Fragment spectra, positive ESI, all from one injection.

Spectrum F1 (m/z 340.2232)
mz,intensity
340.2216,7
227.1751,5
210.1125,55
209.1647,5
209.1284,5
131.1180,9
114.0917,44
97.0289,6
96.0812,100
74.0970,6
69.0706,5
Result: The ion is C17H30N3O4+. Eluted at 205 s.

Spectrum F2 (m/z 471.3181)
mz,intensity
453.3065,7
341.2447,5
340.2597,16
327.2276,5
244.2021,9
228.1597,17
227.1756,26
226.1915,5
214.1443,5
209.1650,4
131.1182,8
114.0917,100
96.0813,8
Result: C23H43N4O6+; most likely C23H42N4O6 as [M+H]+. No structure assigned. Likely class: Fatty Acyls. Eluted at 206 s.
Ranked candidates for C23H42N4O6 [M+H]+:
10% NC(=O)CCCCCNC(=O)CCCCCNC(=O)CCCCCNC(=O)CCCC(=O)O (in silico)
90% something else

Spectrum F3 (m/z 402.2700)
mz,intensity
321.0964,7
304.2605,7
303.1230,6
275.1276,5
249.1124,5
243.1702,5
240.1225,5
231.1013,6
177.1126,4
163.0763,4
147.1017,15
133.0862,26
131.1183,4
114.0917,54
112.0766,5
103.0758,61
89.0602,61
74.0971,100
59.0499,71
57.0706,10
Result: The ion is C17H40NO9+. Eluted at 208 s.

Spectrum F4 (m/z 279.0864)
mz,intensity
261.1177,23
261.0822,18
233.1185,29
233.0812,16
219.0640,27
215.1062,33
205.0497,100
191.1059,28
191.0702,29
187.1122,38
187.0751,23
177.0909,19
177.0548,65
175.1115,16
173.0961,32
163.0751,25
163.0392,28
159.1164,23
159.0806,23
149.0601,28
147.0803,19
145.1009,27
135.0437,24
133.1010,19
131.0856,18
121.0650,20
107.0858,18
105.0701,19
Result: The ion is C14H15O6+. Eluted at 209 s.

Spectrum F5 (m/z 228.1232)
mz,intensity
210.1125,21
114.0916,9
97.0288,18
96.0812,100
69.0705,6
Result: The ion is C11H18NO4+. Eluted at 210 s.

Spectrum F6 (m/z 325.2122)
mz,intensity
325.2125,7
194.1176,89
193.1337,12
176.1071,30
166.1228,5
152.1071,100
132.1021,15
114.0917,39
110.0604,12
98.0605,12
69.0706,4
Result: The ion is C17H29N2O4+. Eluted at 211 s.

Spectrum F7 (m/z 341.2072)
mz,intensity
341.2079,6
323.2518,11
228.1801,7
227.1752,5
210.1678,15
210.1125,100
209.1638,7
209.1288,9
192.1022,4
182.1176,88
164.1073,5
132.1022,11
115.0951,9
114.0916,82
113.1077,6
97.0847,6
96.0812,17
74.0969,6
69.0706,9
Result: C17H29N2O5+; most likely C17H28N2O5 as [M+H]+. No structure assigned. Eluted at 214 s.

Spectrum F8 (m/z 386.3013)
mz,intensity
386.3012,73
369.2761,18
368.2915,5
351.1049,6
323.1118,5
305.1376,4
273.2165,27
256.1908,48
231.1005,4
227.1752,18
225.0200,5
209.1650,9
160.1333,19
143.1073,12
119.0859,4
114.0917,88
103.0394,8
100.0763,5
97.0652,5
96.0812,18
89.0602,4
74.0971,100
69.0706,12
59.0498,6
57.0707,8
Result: C20H40N3O4+; most likely C20H39N3O4 as [M+H]+. No structure assigned. Eluted at 217 s.

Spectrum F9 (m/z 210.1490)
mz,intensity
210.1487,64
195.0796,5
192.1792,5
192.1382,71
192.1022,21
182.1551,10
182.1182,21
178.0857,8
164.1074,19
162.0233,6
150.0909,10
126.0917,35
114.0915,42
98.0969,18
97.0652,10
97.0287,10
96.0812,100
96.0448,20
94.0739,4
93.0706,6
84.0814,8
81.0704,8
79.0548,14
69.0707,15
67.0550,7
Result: The ion is C12H20NO2+. Eluted at 220 s.

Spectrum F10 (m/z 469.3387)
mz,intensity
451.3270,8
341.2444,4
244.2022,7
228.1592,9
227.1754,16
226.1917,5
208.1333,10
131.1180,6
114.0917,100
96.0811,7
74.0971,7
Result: C24H45N4O5+; most likely C24H44N4O5 as [M+H]+. No structure assigned. Likely class: Fatty Acyls. Eluted at 220 s.
Ranked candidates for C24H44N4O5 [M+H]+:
12% CC(=O)CCCC(=O)NCCCCCC(=O)NCCCCCC(=O)NCCCCCC(N)=O (in silico)
88% something else

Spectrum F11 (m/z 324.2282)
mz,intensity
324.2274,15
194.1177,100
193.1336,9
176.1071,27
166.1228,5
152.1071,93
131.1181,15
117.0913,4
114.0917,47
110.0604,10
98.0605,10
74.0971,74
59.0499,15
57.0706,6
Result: C17H30N3O3+; most likely C17H29N3O3 as [M+H]+. No structure assigned. Eluted at 226 s.

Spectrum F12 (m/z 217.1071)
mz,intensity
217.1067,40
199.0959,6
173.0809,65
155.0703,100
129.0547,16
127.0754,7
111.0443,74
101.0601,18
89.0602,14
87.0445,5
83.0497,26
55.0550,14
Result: The ion is C10H17O5+. Eluted at 228 s.

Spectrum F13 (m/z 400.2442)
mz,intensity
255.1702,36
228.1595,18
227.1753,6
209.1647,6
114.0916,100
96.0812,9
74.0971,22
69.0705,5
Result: The ion is C19H34N3O6+. This ion alone may not settle the call. Eluted at 229 s.

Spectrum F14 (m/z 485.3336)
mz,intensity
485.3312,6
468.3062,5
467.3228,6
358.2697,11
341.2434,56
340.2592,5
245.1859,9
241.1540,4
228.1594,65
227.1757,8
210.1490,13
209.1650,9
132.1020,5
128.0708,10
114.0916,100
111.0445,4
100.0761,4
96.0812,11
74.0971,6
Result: C24H45N4O6+; most likely C24H44N4O6 as [M+H]+. No structure assigned. Likely class: Fatty Acyls. Eluted at 230 s.
Ranked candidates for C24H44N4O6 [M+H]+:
10% NC(=O)CCCCC(=O)NCCCCCC(=O)NCCCCCC(=O)NCCCCCC(=O)O (in silico)
90% something else

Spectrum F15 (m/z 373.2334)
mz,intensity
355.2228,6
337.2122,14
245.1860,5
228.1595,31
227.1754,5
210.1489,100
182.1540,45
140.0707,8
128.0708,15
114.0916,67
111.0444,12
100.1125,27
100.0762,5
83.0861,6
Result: The ion is C18H33N2O6+. Likely class: Carboxylic acids and derivatives. Eluted at 231 s.

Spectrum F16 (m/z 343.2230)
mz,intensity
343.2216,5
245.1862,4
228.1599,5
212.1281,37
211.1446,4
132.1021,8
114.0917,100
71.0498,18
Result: The ion is C17H31N2O5+. Likely class: Fatty Acyls. Eluted at 236 s.

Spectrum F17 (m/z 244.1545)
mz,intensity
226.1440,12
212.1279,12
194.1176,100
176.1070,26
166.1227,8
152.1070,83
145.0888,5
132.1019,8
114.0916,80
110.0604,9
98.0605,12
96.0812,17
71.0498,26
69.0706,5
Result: The ion is C12H22NO4+. Likely class: Fatty Acyls. Eluted at 238 s.

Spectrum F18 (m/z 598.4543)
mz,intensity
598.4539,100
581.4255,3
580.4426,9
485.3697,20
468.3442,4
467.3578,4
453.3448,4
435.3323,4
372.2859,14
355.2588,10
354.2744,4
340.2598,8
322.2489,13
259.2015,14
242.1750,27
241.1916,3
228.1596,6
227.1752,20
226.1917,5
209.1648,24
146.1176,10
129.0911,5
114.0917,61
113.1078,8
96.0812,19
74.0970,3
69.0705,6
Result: C31H60N5O6+; most likely C31H59N5O6 as [M+H]+. No structure assigned. Eluted at 239 s.
Ranked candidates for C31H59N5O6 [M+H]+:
18% COC(=O)CCCCCNC(=O)CCCCCNC(=O)CCCCCNC(=O)CCCCCNC(=O)CCCCCN (in silico)
82% something else

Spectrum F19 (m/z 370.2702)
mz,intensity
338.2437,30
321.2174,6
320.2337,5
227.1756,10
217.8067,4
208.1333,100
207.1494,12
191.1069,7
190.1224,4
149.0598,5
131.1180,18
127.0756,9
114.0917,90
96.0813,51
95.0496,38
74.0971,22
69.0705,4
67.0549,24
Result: C19H36N3O4+; most likely C19H35N3O4 as [M+H]+. No structure assigned. Eluted at 241 s.

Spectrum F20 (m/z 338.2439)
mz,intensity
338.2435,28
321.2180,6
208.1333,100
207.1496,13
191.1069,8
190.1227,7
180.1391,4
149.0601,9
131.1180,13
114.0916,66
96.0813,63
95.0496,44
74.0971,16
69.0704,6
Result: The ion is C18H32N3O3+. Co-elutes with F19, which gives this ion as a fragment: possibly formed in the source. Eluted at 241 s.

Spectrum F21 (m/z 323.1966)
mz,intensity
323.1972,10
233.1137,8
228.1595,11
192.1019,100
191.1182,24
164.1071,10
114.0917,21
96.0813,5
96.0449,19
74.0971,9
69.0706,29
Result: C17H27N2O4+; most likely C17H26N2O4 as [M+H]+. No structure assigned. Eluted at 241 s.

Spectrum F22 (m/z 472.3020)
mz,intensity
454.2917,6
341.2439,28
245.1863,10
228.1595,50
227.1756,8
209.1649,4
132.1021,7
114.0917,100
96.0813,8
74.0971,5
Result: C23H42N3O7+; most likely C23H41N3O7 as [M+H]+. No structure assigned. Eluted at 242 s.

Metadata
Source given for the study: environmental samples
Instrument: Q Exactive
Method: LC-MS/MS positive mode, Q Exactive
Setting: shipboard incubation experiment
Material: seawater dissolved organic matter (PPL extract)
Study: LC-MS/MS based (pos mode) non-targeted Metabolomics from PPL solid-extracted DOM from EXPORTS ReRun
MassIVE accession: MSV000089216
